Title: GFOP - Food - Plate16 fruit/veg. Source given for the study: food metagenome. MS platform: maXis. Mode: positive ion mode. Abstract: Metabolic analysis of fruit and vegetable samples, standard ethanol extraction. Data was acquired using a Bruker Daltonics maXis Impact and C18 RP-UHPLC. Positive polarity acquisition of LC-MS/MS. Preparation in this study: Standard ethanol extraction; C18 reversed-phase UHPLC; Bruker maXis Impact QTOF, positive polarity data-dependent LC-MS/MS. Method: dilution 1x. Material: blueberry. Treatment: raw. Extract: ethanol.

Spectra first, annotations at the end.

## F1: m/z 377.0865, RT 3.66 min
large [> 25 %]: 191.034 [C10H7O4+ (C8H10O5 lost)] 219.029 [C11H7O5+ (C7H10O4 lost)] 231.029 [C12H7O5+ (C6H10O4 lost)] 233.044 [C12H9O5+ (C6H8O4 lost)] 237.039 [C11H9O6+ (C7H8O3 lost)] 247.023 [C12H7O6+ (C6H10O3 lost)] 257.009 261.039 [C13H9O6+ (C5H8O3 lost)] 271.023 | small [≤ 25 %]: 163.040 [C9H7O3+] 189.055 [C11H9O3+ (C7H8O6 lost)] 192.040 203.035 207.065 [C11H11O4+ (C7H6O5 lost)] 218.020 220.033 229.014 232.002 233.009 235.059 [C12H11O5+ (C6H6O4 lost)] 243.029 [C13H7O5+ (C5H10O4 lost)] 246.017 248.028 258.012 260.029 262.043 275.019 [C13H7O7+ (C5H10O2 lost)] 275.055 [C14H11O6+ (C4H6O3 lost)] 289.034 [C14H9O7+ (C4H8O2 lost)] 290.043 [C14H10O7+•] 303.049 [C15H11O7+ (C3H6O2 lost)] 331.044 [C16H11O8+ (C2H6O lost)] 348.085 349.055 [C16H13O9+ (C2H4 lost)] 362.062 [C17H14O9+•] 377.085 [C18H17O9+ precursor]
## F2: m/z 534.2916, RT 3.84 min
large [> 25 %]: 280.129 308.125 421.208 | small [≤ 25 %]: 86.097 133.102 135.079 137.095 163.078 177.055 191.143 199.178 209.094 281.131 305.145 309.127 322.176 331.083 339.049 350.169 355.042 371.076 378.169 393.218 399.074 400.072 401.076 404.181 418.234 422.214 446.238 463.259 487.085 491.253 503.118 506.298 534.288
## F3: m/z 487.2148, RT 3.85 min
large [> 25 %]: 487.215 [C21H36NaO11+ precursor] | small [≤ 25 %]: 153.052 [C6H10NaO3+] 185.035 203.050 252.091 275.074 [C9H16NaO8+] 335.094 [C11H20NaO10+ (C10H16O lost)] 336.098 355.172 [C16H28NaO7+ (C5H8O4 lost)] 356.177
## F4: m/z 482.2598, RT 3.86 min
large [> 25 %]: 153.127 [C10H17O+] | small [≤ 25 %]: 73.030 81.071 85.028 93.071 95.086 97.028 [C5H5O2+] 107.087 115.039 [C5H7O3+] 127.038 133.049 [C5H9O4+] 135.116 [C10H15+] 136.121 139.040 145.049 [C6H9O4+] 153.054 154.130 155.128 163.038 163.061 169.049 177.020 181.051 185.039 195.077 219.029 [C11H7O5+] 223.055 241.071 252.091 259.079 303.049 317.066 319.042 321.120 335.095 355.171
## F5: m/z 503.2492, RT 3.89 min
large [> 25 %]: 109.065 [C7H9O+] 133.101 [C10H13+] 135.080 [C9H11O+] 191.143 [C13H19O+] 209.153 [C13H21O2+] | small [≤ 25 %]: 107.085 [C8H11+] 109.101 [C8H13+] 110.069 121.099 123.081 [C8H11O+] 127.040 [C6H7O3+] 131.087 133.051 134.105 135.116 136.084 137.096 [C9H13O+] 138.098 139.111 145.051 145.101 [C11H13+] 146.059 149.094 149.132 [C11H17+] 151.112 [C10H15O+] 152.118 153.091 [C9H13O2+] 163.149 165.126 173.132 [C13H17+] 174.136 177.165 192.145 193.155 210.158 503.248 [C24H39O11+ precursor]
## F6: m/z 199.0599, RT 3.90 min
large [> 25 %]: 125.023 [C6H5O3+ (C3H6O2 lost)] 140.046 [C7H8O3+•] | small [≤ 25 %]: 77.040 92.027 93.032 95.049 [C6H7O+ (C3H4O4 lost)] 97.029 [C5H5O2+ (C4H6O3 lost)] 105.044 107.013 108.021 109.029 110.037 111.044 [C6H7O2+ (C3H4O3 lost)] 120.021 121.029 123.007 123.044 [C7H7O2+ (C2H4O3 lost)] 124.986 126.026 137.026 138.030 139.039 141.049 153.057 154.065 166.024 181.050 [C9H9O4+ (H2O lost)]
## F7: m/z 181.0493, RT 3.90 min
large [> 25 %]: 95.012 [C5H3O2+ (C4H6O2 lost)] 108.021 [C6H4O2+•] 110.036 [C6H6O2+•] 123.008 138.032 [C7H6O3+•] 181.051 [C9H9O4+ precursor] | small [≤ 25 %]: 82.042 85.028 [C4H5O2+ (C5H4O2 lost)] 92.024 95.051 105.044 109.029 [C6H5O2+ (C3H4O2 lost)] 121.032 136.016 137.020 139.031 153.055 [C8H9O3+ (CO lost)] 171.060
## F8: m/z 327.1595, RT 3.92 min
large [> 25 %]: 137.059 [C8H9O2+ (C12H14O2 lost)] 163.076 [C10H11O2+ (C10H12O2 lost)] | small [≤ 25 %]: 103.055 [C8H7+] 105.071 [C8H9+] 117.069 121.065 [C8H9O+] 128.065 131.048 132.054 133.064 [C9H9O+ (C11H14O3 lost)] 135.081 138.062 143.084 144.058 145.065 [C10H9O+ (C10H14O3 lost)] 149.060 151.076 [C9H11O2+ (C11H12O2 lost)] 157.064 [C11H9O+ (C9H14O3 lost)] 171.081 [C12H11O+ (C8H12O3 lost)] 175.076 [C11H11O2+ (C9H12O2 lost)] 187.075 [C12H11O2+ (C8H12O2 lost)] 188.083 189.088 220.088 315.049

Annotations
F1 (377.0865): C18H17O9+; most likely C18H16O9 as [M+H]+. No structure assigned. Estimated probability 0.87.
F2 (534.2916): Not annotated.
F3 (487.2148): C21H36NaO11+; most likely C21H36O11 as [M+Na]+. No structure assigned.
F4 (482.2598): C21H40NO11+; most likely C21H36O11 as [M+NH4]+. No structure assigned.
F5 (503.2492): Ion formula C24H39O11+; adduct and structure open. Likely class: Fatty Acyls. Estimated probability 1.00.
F6 (199.0599): Level 3: C9H10O5 | [M+H]+ | Syringic acid or isomer | COc1cc(C(=O)O)cc(OC)c1O
F7 (181.0493): Ion formula C9H9O4+; adduct and structure open. Estimated probability 1.00.
F8 (327.1595): Ion formula C20H23O4+; adduct and structure open. Estimated probability 1.00.
Structure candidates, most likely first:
  0.30 Secoisolariciresinol, COc1cc(CC(CO)C(CO)Cc2ccc(O)c(OC)c2)ccc1O as [M+H-2H2O]+
  0.03 COc1ccc2c(c1)CC(C1COc3ccc(OC)cc3C1)CO2 as [M+H]+
  0.67 not listed
